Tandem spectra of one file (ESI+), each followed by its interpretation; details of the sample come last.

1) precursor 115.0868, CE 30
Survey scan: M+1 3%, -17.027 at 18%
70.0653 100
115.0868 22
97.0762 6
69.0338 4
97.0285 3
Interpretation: Ion formula C5H11N2O+; adduct and structure open. Class: Carboxylic acids and derivatives. Observed at 500 s.

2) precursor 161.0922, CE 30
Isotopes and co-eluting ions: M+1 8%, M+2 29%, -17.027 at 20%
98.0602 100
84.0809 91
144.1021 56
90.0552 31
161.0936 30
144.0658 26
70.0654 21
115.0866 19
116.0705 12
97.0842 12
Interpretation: Assigned ions: 144.0658 C6H10NO3+, 98.0602 C5H8NO+, 90.0552 C3H8NO2+, 84.0809 C5H10N+. Likely formula C6H12N2O3 ([M+H]+, ion C6H13N2O3+). Class: Carboxylic acids and derivatives. Observed at 497 s.
Candidates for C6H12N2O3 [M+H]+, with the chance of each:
  13% 5-amino-2-(methylamino)-5-oxopentanoic acid, CNC(CCC(N)=O)C(=O)O
  87% none of these

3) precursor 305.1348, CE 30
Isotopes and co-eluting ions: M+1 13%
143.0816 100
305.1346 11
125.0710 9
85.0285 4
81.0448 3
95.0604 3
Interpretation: Assigned ions: 143.0816 C6H11N2O2+, 125.0710 C6H9N2O+. Likely formula C12H20N2O7 ([M+H]+, ion C12H21N2O7+). Observed at 497 s.

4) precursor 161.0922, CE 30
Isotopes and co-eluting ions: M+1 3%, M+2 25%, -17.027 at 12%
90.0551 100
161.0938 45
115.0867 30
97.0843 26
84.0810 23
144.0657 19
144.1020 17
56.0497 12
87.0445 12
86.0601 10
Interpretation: Likely formula C6H12N2O3 ([M+H]+, ion C6H13N2O3+). Class: Carboxylic acids and derivatives. Observed at 494 s.
Candidates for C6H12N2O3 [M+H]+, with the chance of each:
  23% alanyl-L-alanine, CC(N)C(=O)NC(C)C(=O)O
  9% beta-Ala-Ala, CC(NC(=O)CCN)C(=O)O
  68% none of these

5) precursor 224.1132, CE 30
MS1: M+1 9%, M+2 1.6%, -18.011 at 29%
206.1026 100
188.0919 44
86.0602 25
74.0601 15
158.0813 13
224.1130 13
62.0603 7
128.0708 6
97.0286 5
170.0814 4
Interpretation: Fragments: 206.1026 C8H16NO5+, 188.0919 C8H14NO4+, 86.0602 C4H8NO+, 74.0601 C3H8NO+. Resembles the [M+H]+ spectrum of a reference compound (CC(NC(C=O)C(O)C(O)C(O)CO)C(O)O, m/z 254.1234); the precursor differs by -CH2O. Formula C8H17NO6, [M+H]+. Observed at 500 s.

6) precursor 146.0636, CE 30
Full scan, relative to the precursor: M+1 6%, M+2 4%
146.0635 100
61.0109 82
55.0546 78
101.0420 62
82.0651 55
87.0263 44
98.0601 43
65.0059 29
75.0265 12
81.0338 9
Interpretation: Assigned ions: 101.0420 C5H9S+, 82.0651 C5H8N+, 61.0109 C2H5S+, 55.0546 C4H7+. Ion formula C6H12NOS+; adduct and structure open. Class: Sulfoxides. Observed at 497 s.

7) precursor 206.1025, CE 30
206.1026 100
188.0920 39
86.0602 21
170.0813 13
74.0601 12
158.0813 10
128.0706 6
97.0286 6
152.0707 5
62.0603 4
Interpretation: Main product ions: 188.0920 C8H14NO4+, 170.0813 C8H12NO3+, 158.0813 C7H12NO3+, 128.0706 C6H10NO2+, 86.0602 C4H8NO+, 74.0601 C3H8NO+. Ion formula C8H16NO5+; adduct and structure open. Possibly an in-source product of scan 5. Observed at 496 s.

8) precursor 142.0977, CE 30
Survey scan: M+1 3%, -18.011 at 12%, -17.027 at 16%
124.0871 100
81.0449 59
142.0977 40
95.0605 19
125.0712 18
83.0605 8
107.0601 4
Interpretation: [M+H]+ of Histidinol (C6H11N3O); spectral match. C(c1cnc[nH]1)C(N)CO. (Organic nitrogen compounds > Organonitrogen compounds). Observed at 495 s.

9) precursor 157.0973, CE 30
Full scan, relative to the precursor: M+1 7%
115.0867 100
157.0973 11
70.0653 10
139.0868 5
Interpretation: Ion formula C7H13N2O2+; adduct and structure open. Observed at 499 s.

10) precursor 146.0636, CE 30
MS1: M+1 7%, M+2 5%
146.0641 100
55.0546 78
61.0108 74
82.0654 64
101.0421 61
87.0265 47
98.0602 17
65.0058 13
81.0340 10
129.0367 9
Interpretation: Ion formula C6H12NOS+; adduct and structure open. Class: Sulfoxides. Observed at 494 s.

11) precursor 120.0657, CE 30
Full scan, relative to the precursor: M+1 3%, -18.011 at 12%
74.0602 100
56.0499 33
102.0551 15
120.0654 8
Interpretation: Likely formula C4H9NO3 ([M+H]+, ion C4H10NO3+). Class: Carboxylic acids and derivatives. Observed at 497 s.
Candidates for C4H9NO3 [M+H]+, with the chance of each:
  14% threonine, CC(O)C(N)C(=O)O
  86% none of these

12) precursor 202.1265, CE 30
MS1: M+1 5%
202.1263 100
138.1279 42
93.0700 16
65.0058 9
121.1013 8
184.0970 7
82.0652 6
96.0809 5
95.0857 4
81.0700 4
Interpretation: Tentative: 9-methanesulfinylnonanenitrile (C10H19NOS, [M+H]+), CS(=O)CCCCCCCCC#N, or a close isomer. Compound class: Organosulfur compounds / Sulfoxides. Observed at 495 s.

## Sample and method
Species: Arabidopsis thaliana
MS platform: Thermo Q Exactive HF hybrid Orbitrap
Material: plant tissue
Method: HILIC amide, positive mode
Data set: Arabidopsis Nit1 knockout metabolomics
